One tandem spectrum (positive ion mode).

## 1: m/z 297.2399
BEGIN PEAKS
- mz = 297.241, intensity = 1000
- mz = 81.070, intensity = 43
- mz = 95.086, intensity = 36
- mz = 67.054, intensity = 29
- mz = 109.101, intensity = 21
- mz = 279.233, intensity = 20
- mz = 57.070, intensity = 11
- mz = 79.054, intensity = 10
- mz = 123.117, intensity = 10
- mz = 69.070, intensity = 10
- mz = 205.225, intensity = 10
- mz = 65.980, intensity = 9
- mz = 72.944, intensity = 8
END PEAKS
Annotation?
C16H34NaO3+; most likely C16H34O3 as [M+Na]+. No structure assigned. This ion alone may not settle the call. It comes off at 10.5 min. CE 35.

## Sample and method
Organism or sample type: Vibrio cholerae
MS platform: Thermo Fusion Orbitrap
Sample: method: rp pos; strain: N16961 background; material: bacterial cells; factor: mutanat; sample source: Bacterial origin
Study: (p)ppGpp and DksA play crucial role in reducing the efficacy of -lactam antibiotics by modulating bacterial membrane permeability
